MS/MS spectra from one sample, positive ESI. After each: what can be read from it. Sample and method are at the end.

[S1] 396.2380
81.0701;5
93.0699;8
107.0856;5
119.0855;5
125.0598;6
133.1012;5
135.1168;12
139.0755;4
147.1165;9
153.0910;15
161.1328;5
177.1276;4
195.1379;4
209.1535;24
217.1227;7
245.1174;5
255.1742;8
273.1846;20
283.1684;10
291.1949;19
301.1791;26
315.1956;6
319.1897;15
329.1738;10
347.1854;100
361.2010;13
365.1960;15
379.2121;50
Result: C21H34NO6+; most likely C21H30O6 as [M+NH4]+. No structure assigned. Observed at 560 s.
Fragment ions: 379.2121 C21H31O6+ loss of NH3 | 365.1960 C20H29O6+ loss of CH5N | 361.2010 C21H29O5+ loss of H2O + NH3 | 347.1854 C20H27O5+ loss of CH7NO | 329.1738 C20H25O4+ loss of CH9NO2 | 319.1897 C19H27O4+ loss of C2H7NO2 | 315.1956 C20H27O3+ loss of CH7NO3 | 301.1791 C19H25O3+ loss of C2H9NO3 | 291.1949 C18H27O3+ | 283.1684 C19H23O2+ | 273.1846 C18H25O2+ | 255.1742 C18H23O+ | 217.1227 C14H17O2+ | 209.1535 C13H21O2+ | 195.1379 C12H19O2+ | 177.1276 C12H17O+ | 161.1328 C12H17+ | 153.0910 C9H13O2+ | 147.1165 C11H15+ | 139.0755 C8H11O2+ | 135.1168 C10H15+ | 125.0598 C7H9O2+ | 119.0855 C9H11+ | 107.0856 C8H11+ | 93.0699 C7H9+ | 81.0701 C6H9+

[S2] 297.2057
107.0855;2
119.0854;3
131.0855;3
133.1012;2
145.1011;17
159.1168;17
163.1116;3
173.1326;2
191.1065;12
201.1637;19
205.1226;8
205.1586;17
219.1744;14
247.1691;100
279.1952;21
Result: Composition C17H29O4+; not identified further. Observed at 551 s.
Fragment ions: 279.1952 C17H27O3+ loss of H2O | 247.1691 C16H23O2+ loss of CH6O2 | 219.1744 C15H23O+ loss of C2H6O3 | 205.1586 C14H21O+ loss of C3H8O3 | 201.1637 C15H21+ loss of C2H8O4 | 159.1168 C12H15+ | 145.1011 C11H13+

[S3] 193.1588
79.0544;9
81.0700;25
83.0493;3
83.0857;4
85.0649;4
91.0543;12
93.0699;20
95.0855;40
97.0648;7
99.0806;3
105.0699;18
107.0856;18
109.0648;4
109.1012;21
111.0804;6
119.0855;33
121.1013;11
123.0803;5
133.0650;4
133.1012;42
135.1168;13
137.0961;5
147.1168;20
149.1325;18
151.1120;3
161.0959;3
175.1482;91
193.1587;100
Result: Composition C13H21O+; not identified further. May be an in-source fragment. Observed at 561 s.
Fragment ions: 193.1587 precursor | 175.1482 C13H19+ loss of H2O | 149.1325 C11H17+ loss of C2H4O | 147.1168 C11H15+ loss of C2H6O | 137.0961 C9H13O+ loss of C4H8 | 135.1168 C10H15+ loss of C3H6O | 123.0803 C8H11O+ loss of C5H10 | 121.1013 C9H13+ loss of C4H8O | 119.0855 C9H11+ loss of C4H10O | 111.0804 C7H11O+ loss of C6H10 | 109.1012 C8H13+ loss of C5H8O | 109.0648 C7H9O+ loss of C6H12 | 107.0856 C8H11+ loss of C5H10O | 105.0699 C8H9+ loss of C5H12O | 97.0648 C6H9O+ loss of C7H12 | 95.0855 C7H11+ loss of C6H10O | 93.0699 C7H9+ | 91.0543 C7H7+ | 85.0649 C5H9O+ | 83.0857 C6H11+ | 81.0700 C6H9+ | 79.0544 C6H7+

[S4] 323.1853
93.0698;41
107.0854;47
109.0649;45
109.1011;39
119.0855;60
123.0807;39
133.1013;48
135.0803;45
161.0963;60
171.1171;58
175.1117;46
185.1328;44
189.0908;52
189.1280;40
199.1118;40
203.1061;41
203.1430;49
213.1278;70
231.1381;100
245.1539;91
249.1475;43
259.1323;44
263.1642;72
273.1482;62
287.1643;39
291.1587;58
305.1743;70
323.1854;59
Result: Composition C18H27O5+; not identified further. Observed at 558 s.
Fragment ions: 323.1854 precursor | 305.1743 C18H25O4+ loss of H2O | 291.1587 C17H23O4+ loss of CH4O | 287.1643 C18H23O3+ loss of 2 H2O | 273.1482 C17H21O3+ loss of CH6O2 | 263.1642 C16H23O3+ loss of C2H4O2 | 259.1323 C16H19O3+ loss of C2H8O2 | 249.1475 C15H21O3+ loss of C3H6O2 | 245.1539 C16H21O2+ loss of C2H6O3 | 231.1381 C15H19O2+ loss of C3H8O3 | 213.1278 C15H17O+ | 203.1430 C14H19O+ | 203.1061 C13H15O2+ | 189.1280 C13H17O+ | 189.0908 C12H13O2+ | 185.1328 C14H17+ | 175.1117 C12H15O+ | 171.1171 C13H15+ | 161.0963 C11H13O+ | 135.0803 C9H11O+ | 123.0807 C8H11O+ | 119.0855 C9H11+ | 109.1011 C8H13+ | 109.0649 C7H9O+ | 107.0854 C8H11+ | 93.0698 C7H9+

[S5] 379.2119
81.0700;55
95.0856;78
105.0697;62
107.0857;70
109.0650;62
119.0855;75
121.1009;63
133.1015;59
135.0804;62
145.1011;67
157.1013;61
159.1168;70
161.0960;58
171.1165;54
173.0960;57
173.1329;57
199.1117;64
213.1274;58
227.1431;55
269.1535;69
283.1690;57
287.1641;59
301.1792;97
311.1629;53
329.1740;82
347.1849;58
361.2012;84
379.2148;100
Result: Unassigned. Observed at 552 s.

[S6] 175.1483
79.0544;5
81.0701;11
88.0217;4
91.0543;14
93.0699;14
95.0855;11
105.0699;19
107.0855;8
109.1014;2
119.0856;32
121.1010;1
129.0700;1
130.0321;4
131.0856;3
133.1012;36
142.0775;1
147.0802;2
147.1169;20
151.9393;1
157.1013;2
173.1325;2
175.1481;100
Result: Composition C13H19+; not identified further. Observed at 561 s.
Fragment ions: 175.1481 precursor | 147.1169 C11H15+ loss of C2H4 | 131.0856 C10H11+ loss of C3H8 | 119.0856 C9H11+ loss of C4H8 | 109.1014 C8H13+ loss of C5H6 | 107.0855 C8H11+ loss of C5H8 | 105.0699 C8H9+ loss of C5H10 | 95.0855 C7H11+ loss of C6H8 | 93.0699 C7H9+ loss of C6H10 | 91.0543 C7H7+ loss of C6H12 | 81.0701 C6H9+ loss of C7H10 | 79.0544 C6H7+ loss of C7H12
Candidates for C13H20O [M+H-H2O]+, with the chance of each: 2,5,5-trimethyl-1,3,6,7-tetrahydronaphthalen-2-ol, CC1(O)CC=C2C(=CCCC2(C)C)C1 0.12 | CC1=CC2=CC(O)CC(C)(C)C2CC1 (in silico) 0.03 | other 0.85

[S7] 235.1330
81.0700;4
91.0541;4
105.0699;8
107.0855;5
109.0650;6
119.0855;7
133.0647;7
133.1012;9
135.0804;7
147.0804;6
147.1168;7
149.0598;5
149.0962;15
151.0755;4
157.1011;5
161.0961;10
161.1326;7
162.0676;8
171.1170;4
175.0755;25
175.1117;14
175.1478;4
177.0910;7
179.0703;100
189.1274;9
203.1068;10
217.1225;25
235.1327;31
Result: Composition C14H19O3+; not identified further. Observed at 560 s.
Fragment ions: 235.1327 precursor | 217.1225 C14H17O2+ loss of H2O | 203.1068 C13H15O2+ loss of CH4O | 189.1274 C13H17O+ loss of CH2O2 | 179.0703 C10H11O3+ loss of C4H8 | 177.0910 C11H13O2+ loss of C3H6O | 175.1117 C12H15O+ loss of C2H4O2 | 175.0755 C11H11O2+ loss of C3H8O | 171.1170 C13H15+ loss of CH2O2 + H2O | 161.1326 C12H17+ loss of C2H2O3 | 161.0961 C11H13O+ loss of C3H6O2 | 157.1011 C12H13+ loss of C2H6O3 | 151.0755 C9H11O2+ loss of C5H8O | 149.0962 C10H13O+ loss of C4H6O2 | 149.0598 C9H9O2+ loss of C5H10O | 147.1168 C11H15+ loss of C3H4O3 | 147.0804 C10H11O+ loss of C4H8O2 | 135.0804 C9H11O+ | 133.0647 C9H9O+ | 119.0855 C9H11+ | 109.0650 C7H9O+ | 107.0855 C8H11+ | 105.0699 C8H9+ | 91.0541 C7H7+ | 81.0700 C6H9+

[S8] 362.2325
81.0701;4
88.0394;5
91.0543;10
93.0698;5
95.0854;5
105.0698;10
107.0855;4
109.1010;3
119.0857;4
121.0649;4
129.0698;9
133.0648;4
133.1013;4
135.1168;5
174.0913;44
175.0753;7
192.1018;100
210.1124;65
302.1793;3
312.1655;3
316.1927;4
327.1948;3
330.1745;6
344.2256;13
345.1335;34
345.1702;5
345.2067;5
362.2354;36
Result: Composition C21H32NO4+; not identified further. Observed at 556 s.
Fragment ions: 362.2354 precursor | 345.2067 C21H29O4+ loss of NH3 | 210.1124 C11H16NO3+ | 192.1018 C11H14NO2+ | 175.0753 C11H11O2+ | 174.0913 C11H12NO+ | 135.1168 C10H15+ | 129.0698 C10H9+ | 119.0857 C9H11+ | 107.0855 C8H11+ | 105.0698 C8H9+ | 95.0854 C7H11+ | 93.0698 C7H9+ | 91.0543 C7H7+ | 88.0394 C3H6NO2+ | 81.0701 C6H9+

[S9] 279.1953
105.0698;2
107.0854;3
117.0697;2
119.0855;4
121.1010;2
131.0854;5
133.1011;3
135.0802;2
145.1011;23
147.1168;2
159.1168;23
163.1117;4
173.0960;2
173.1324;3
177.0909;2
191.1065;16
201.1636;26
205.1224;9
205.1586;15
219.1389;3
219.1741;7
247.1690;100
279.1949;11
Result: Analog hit: Methyl jasmonate | CCC=CCC1C(=O)CCC1CC(=O)OC | [M+H]+ | delta +54.0470 | +C4H6. Formula C17H26O3, [M+H]+. The formula is firmer than the structure. Observed at 550 s.
Fragment ions: 279.1949 precursor | 247.1690 C16H23O2+ loss of CH4O | 219.1741 C15H23O+ loss of C2H4O2 | 219.1389 C14H19O2+ loss of C3H8O | 205.1586 C14H21O+ loss of C3H6O2 | 205.1224 C13H17O2+ loss of C4H10O | 201.1636 C15H21+ loss of C2H6O3 | 191.1065 C12H15O2+ loss of C5H12O | 173.1324 C13H17+ | 163.1117 C11H15O+ | 159.1168 C12H15+ | 147.1168 C11H15+ | 145.1011 C11H13+ | 131.0854 C10H11+ | 121.1010 C9H13+ | 119.0855 C9H11+ | 107.0854 C8H11+ | 105.0698 C8H9+

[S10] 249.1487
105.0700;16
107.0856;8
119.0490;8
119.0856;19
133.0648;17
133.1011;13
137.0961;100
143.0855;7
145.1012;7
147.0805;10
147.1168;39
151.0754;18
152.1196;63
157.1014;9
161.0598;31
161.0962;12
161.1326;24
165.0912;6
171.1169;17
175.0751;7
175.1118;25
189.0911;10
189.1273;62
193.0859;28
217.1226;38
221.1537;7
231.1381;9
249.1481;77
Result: Composition C15H21O3+; not identified further. Observed at 564 s.
Fragment ions: 249.1481 precursor | 231.1381 C15H19O2+ loss of H2O | 221.1537 C14H21O2+ loss of CO | 217.1226 C14H17O2+ loss of CH4O | 193.0859 C11H13O3+ loss of C4H8 | 189.1273 C13H17O+ loss of C2H4O2 | 189.0911 C12H13O2+ loss of C3H8O | 175.1118 C12H15O+ loss of C3H6O2 | 175.0751 C11H11O2+ loss of C4H10O | 171.1169 C13H15+ loss of C2H6O3 | 165.0912 C10H13O2+ loss of C5H8O | 161.1326 C12H17+ loss of C3H4O3 | 161.0962 C11H13O+ loss of C4H8O2 | 161.0598 C10H9O2+ loss of C5H12O | 157.1014 C12H13+ loss of C3H8O3 | 151.0754 C9H11O2+ loss of C6H10O | 147.1168 C11H15+ | 147.0805 C10H11O+ | 145.1012 C11H13+ | 143.0855 C11H11+ | 137.0961 C9H13O+ | 133.0648 C9H9O+ | 119.0856 C9H11+ | 119.0490 C8H7O+ | 107.0856 C8H11+ | 105.0700 C8H9+

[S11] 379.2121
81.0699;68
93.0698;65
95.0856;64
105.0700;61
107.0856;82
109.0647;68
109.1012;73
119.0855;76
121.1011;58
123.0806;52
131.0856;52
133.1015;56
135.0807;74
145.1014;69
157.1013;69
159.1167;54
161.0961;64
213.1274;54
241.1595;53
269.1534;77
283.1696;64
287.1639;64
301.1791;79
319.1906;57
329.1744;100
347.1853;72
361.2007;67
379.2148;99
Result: No annotation. Observed at 565 s.

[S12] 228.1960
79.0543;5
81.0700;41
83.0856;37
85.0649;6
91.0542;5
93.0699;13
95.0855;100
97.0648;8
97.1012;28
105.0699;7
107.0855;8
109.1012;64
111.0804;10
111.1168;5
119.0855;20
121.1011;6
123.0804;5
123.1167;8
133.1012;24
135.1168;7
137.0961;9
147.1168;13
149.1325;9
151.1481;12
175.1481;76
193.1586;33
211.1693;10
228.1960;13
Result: Composition C13H26NO2+; not identified further. Observed at 562 s.
Fragment ions: 228.1960 precursor | 211.1693 C13H23O2+ loss of NH3 | 193.1586 C13H21O+ loss of H2O + NH3 | 175.1481 C13H19+ loss of 2 H2O + NH3 | 151.1481 C11H19+ loss of C2H7NO2 | 149.1325 C11H17+ loss of C2H9NO2 | 147.1168 C11H15+ loss of C2H11NO2 | 135.1168 C10H15+ loss of C3H11NO2 | 123.1167 C9H15+ | 123.0804 C8H11O+ | 121.1011 C9H13+ | 119.0855 C9H11+ | 111.1168 C8H15+ | 111.0804 C7H11O+ | 109.1012 C8H13+ | 107.0855 C8H11+ | 105.0699 C8H9+ | 97.1012 C7H13+ | 97.0648 C6H9O+ | 95.0855 C7H11+ | 93.0699 C7H9+ | 91.0542 C7H7+ | 85.0649 C5H9O+ | 83.0856 C6H11+ | 81.0700 C6H9+ | 79.0543 C6H7+

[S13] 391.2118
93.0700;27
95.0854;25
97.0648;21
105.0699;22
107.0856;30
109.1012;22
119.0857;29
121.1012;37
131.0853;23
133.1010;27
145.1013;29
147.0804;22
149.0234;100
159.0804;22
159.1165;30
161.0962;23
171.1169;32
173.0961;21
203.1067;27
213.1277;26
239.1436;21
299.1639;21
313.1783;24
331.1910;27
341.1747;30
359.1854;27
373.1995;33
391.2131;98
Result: Composition C22H31O6+; not identified further. Observed at 553 s.
Fragment ions: 391.2131 precursor | 373.1995 C22H29O5+ loss of H2O | 359.1854 C21H27O5+ loss of CH4O | 341.1747 C21H25O4+ loss of CH6O2 | 331.1910 C20H27O4+ loss of C2H4O2 | 299.1639 C19H23O3+ loss of C3H8O3 | 239.1436 C17H19O+ | 213.1277 C15H17O+ | 203.1067 C13H15O2+ | 173.0961 C12H13O+ | 171.1169 C13H15+ | 161.0962 C11H13O+ | 159.1165 C12H15+ | 159.0804 C11H11O+ | 149.0234 C8H5O3+ | 147.0804 C10H11O+ | 145.1013 C11H13+ | 131.0853 C10H11+ | 121.1012 C9H13+ | 119.0857 C9H11+ | 109.1012 C8H13+ | 107.0856 C8H11+ | 105.0699 C8H9+ | 97.0648 C6H9O+ | 95.0854 C7H11+ | 93.0700 C7H9+

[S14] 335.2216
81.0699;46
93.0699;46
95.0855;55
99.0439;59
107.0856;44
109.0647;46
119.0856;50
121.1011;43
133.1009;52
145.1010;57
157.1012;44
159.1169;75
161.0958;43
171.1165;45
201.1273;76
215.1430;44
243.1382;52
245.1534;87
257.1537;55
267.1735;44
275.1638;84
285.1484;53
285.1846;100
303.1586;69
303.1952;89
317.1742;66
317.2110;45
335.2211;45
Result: Composition C20H31O4+; not identified further. Observed at 555 s.
Fragment ions: 335.2211 precursor | 317.2110 C20H29O3+ loss of H2O | 303.1952 C19H27O3+ loss of CH4O | 285.1846 C19H25O2+ loss of CH6O2 | 275.1638 C17H23O3+ loss of C3H8O | 267.1735 C19H23O+ loss of CH8O3 | 257.1537 C17H21O2+ loss of C3H10O2 | 245.1534 C16H21O2+ loss of C4H10O2 | 215.1430 C15H19O+ | 201.1273 C14H17O+ | 171.1165 C13H15+ | 161.0958 C11H13O+ | 159.1169 C12H15+ | 157.1012 C12H13+ | 145.1010 C11H13+ | 121.1011 C9H13+ | 119.0856 C9H11+ | 109.0647 C7H9O+ | 107.0856 C8H11+ | 99.0439 C5H7O2+ | 95.0855 C7H11+ | 93.0699 C7H9+ | 81.0699 C6H9+

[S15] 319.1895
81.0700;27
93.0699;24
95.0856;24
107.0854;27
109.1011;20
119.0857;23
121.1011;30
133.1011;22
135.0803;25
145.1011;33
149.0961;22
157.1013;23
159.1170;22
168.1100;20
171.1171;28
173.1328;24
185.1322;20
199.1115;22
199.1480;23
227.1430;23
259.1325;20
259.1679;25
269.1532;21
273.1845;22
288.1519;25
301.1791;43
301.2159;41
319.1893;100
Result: Composition C19H27O4+; not identified further. Observed at 552 s.
Fragment ions: 319.1893 precursor | 301.1791 C19H25O3+ loss of H2O | 273.1845 C18H25O2+ loss of CH2O2 | 269.1532 C18H21O2+ loss of CH6O2 | 259.1325 C16H19O3+ loss of C3H8O | 227.1430 C16H19O+ loss of C3H8O3 | 199.1480 C15H19+ | 199.1115 C14H15O+ | 185.1322 C14H17+ | 173.1328 C13H17+ | 171.1171 C13H15+ | 159.1170 C12H15+ | 157.1013 C12H13+ | 149.0961 C10H13O+ | 145.1011 C11H13+ | 135.0803 C9H11O+ | 121.1011 C9H13+ | 119.0857 C9H11+ | 109.1011 C8H13+ | 107.0854 C8H11+ | 95.0856 C7H11+ | 93.0699 C7H9+ | 81.0700 C6H9+

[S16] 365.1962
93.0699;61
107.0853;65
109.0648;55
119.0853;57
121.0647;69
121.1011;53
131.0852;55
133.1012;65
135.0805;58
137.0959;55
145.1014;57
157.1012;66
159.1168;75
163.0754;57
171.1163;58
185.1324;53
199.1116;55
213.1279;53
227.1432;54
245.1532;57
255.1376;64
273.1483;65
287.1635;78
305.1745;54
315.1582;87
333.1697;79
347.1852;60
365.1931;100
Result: No confident match or formula. Observed at 551 s.

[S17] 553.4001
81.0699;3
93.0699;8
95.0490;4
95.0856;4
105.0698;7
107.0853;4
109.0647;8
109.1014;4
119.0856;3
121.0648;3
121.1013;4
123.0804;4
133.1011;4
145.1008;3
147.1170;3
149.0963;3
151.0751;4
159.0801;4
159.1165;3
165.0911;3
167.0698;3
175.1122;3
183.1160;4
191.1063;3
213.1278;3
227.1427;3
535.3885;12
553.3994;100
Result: Best ion formula, uncertain: C34H53N2O4+. Observed at 557 s.
Fragment ions: 553.3994 precursor | 535.3885 C34H51N2O3+ loss of H2O | 227.1427 C16H19O+ | 213.1278 C15H17O+ | 191.1063 C12H15O2+ | 183.1160 C14H15+ | 175.1122 C12H15O+ | 167.0698 C9H11O3+ | 165.0911 C10H13O2+ | 159.1165 C12H15+ | 159.0801 C11H11O+ | 151.0751 C9H11O2+ | 149.0963 C10H13O+ | 147.1170 C11H15+ | 145.1008 C11H13+ | 123.0804 C8H11O+ | 121.1013 C9H13+ | 121.0648 C8H9O+ | 119.0856 C9H11+ | 109.1014 C8H13+ | 109.0647 C7H9O+ | 107.0853 C8H11+ | 105.0698 C8H9+ | 95.0856 C7H11+ | 95.0490 C6H7O+ | 93.0699 C7H9+ | 81.0699 C6H9+

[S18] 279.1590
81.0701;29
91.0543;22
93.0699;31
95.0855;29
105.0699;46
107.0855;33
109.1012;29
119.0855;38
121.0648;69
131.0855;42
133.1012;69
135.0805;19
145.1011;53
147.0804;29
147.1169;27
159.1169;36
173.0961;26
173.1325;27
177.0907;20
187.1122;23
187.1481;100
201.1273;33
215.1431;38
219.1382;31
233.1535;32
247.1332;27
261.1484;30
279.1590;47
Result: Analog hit: artemisinin | CC1CCC2C(C)C(=O)OC3OC4(C)CCC1C32OO4 | [M+H-H2O]+ | delta +14.0157 | +CH2. That gives C16H23O4+. The scaffold is a hypothesis. Observed at 559 s.
Fragment ions: 279.1590 precursor | 261.1484 C16H21O3+ loss of H2O | 247.1332 C15H19O3+ loss of CH4O | 233.1535 C15H21O2+ loss of CH2O2 | 219.1382 C14H19O2+ loss of C2H4O2 | 215.1431 C15H19O+ loss of CH2O2 + H2O | 201.1273 C14H17O+ loss of C2H6O3 | 187.1481 C14H19+ loss of C2H4O4 | 187.1122 C13H15O+ loss of C3H8O3 | 177.0907 C11H13O2+ | 173.1325 C13H17+ | 173.0961 C12H13O+ | 159.1169 C12H15+ | 147.1169 C11H15+ | 147.0804 C10H11O+ | 145.1011 C11H13+ | 135.0805 C9H11O+ | 131.0855 C10H11+ | 121.0648 C8H9O+ | 119.0855 C9H11+ | 109.1012 C8H13+ | 107.0855 C8H11+ | 105.0699 C8H9+ | 95.0855 C7H11+ | 93.0699 C7H9+ | 91.0543 C7H7+ | 81.0701 C6H9+

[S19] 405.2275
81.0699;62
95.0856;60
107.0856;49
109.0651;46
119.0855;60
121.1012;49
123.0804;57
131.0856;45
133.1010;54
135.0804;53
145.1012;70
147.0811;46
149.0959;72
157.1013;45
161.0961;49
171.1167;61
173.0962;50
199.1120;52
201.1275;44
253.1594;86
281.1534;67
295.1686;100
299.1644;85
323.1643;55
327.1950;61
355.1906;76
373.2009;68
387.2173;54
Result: Composition C23H33O6+; not identified further. Observed at 560 s.
Fragment ions: 387.2173 C23H31O5+ loss of H2O | 373.2009 C22H29O5+ loss of CH4O | 355.1906 C22H27O4+ loss of CH6O2 | 327.1950 C21H27O3+ loss of C2H6O3 | 323.1643 C21H23O3+ loss of C2H10O3 | 299.1644 C19H23O3+ | 295.1686 C20H23O2+ | 253.1594 C18H21O+ | 201.1275 C14H17O+ | 199.1120 C14H15O+ | 173.0962 C12H13O+ | 171.1167 C13H15+ | 161.0961 C11H13O+ | 157.1013 C12H13+ | 149.0959 C10H13O+ | 147.0811 C10H11O+ | 145.1012 C11H13+ | 135.0804 C9H11O+ | 131.0856 C10H11+ | 123.0804 C8H11O+ | 121.1012 C9H13+ | 119.0855 C9H11+ | 109.0651 C7H9O+ | 107.0856 C8H11+ | 95.0856 C7H11+ | 81.0699 C6H9+

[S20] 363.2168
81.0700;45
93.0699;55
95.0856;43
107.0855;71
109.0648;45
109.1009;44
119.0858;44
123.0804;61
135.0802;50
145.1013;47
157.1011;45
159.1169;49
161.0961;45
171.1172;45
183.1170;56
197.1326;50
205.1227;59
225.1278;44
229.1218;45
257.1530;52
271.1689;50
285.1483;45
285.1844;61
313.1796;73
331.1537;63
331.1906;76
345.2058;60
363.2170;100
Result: Composition C21H31O5+; not identified further. Observed at 563 s.
Fragment ions: 363.2170 precursor | 345.2058 C21H29O4+ loss of H2O | 331.1906 C20H27O4+ loss of CH4O | 313.1796 C20H25O3+ loss of CH6O2 | 285.1844 C19H25O2+ loss of C2H6O3 | 285.1483 C18H21O3+ loss of C3H10O2 | 271.1689 C18H23O2+ loss of C3H8O3 | 257.1530 C17H21O2+ | 229.1218 C15H17O2+ | 205.1227 C13H17O2+ | 197.1326 C15H17+ | 183.1170 C14H15+ | 171.1172 C13H15+ | 161.0961 C11H13O+ | 159.1169 C12H15+ | 157.1011 C12H13+ | 145.1013 C11H13+ | 135.0802 C9H11O+ | 123.0804 C8H11O+ | 119.0858 C9H11+ | 109.1009 C8H13+ | 109.0648 C7H9O+ | 107.0855 C8H11+ | 95.0856 C7H11+ | 93.0699 C7H9+ | 81.0700 C6H9+

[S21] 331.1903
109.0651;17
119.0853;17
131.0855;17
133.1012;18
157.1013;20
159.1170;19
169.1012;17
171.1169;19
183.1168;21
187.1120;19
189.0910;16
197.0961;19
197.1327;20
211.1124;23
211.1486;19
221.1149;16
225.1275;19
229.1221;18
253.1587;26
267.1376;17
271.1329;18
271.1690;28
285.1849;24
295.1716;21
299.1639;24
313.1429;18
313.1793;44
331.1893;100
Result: Composition C20H27O4+; not identified further. Observed at 554 s.
Fragment ions: 331.1893 precursor | 313.1793 C20H25O3+ loss of H2O | 299.1639 C19H23O3+ loss of CH4O | 285.1849 C19H25O2+ loss of CH2O2 | 271.1690 C18H23O2+ loss of C2H4O2 | 271.1329 C17H19O3+ loss of C3H8O | 267.1376 C18H19O2+ loss of C2H8O2 | 253.1587 C18H21O+ loss of C2H6O3 | 229.1221 C15H17O2+ | 225.1275 C16H17O+ | 211.1486 C16H19+ | 211.1124 C15H15O+ | 197.1327 C15H17+ | 197.0961 C14H13O+ | 189.0910 C12H13O2+ | 187.1120 C13H15O+ | 183.1168 C14H15+ | 171.1169 C13H15+ | 169.1012 C13H13+ | 159.1170 C12H15+ | 157.1013 C12H13+ | 131.0855 C10H11+ | 119.0853 C9H11+ | 109.0651 C7H9O+

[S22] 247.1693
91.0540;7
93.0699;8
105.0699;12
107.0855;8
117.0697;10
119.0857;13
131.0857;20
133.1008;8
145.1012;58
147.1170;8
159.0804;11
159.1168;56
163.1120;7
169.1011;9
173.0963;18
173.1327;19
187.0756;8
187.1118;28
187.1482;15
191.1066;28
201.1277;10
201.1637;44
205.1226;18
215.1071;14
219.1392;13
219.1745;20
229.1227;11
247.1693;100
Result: Composition C16H23O2+; not identified further. Observed at 551 s.
Fragment ions: 247.1693 precursor | 219.1745 C15H23O+ loss of CO | 205.1226 C13H17O2+ loss of C3H6 | 201.1637 C15H21+ loss of CH2O2 | 201.1277 C14H17O+ loss of C2H6O | 191.1066 C12H15O2+ loss of C4H8 | 187.1482 C14H19+ loss of C2H4O2 | 187.1118 C13H15O+ loss of C3H8O | 173.1327 C13H17+ loss of C3H6O2 | 173.0963 C12H13O+ loss of C4H10O | 169.1011 C13H13+ loss of C3H10O2 | 163.1120 C11H15O+ loss of C5H8O | 159.1168 C12H15+ loss of C4H8O2 | 159.0804 C11H11O+ loss of C5H12O | 147.1170 C11H15+ | 145.1012 C11H13+ | 131.0857 C10H11+ | 119.0857 C9H11+ | 117.0697 C9H9+ | 107.0855 C8H11+ | 105.0699 C8H9+ | 93.0699 C7H9+ | 91.0540 C7H7+

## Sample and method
Source given for the study: environmental samples
MS platform: Q Exactive
Extract: solid phase extraction (PPL), methanol
Method: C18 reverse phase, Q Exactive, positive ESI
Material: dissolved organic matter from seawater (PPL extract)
Project: Lab ETNP 2017 and 2018
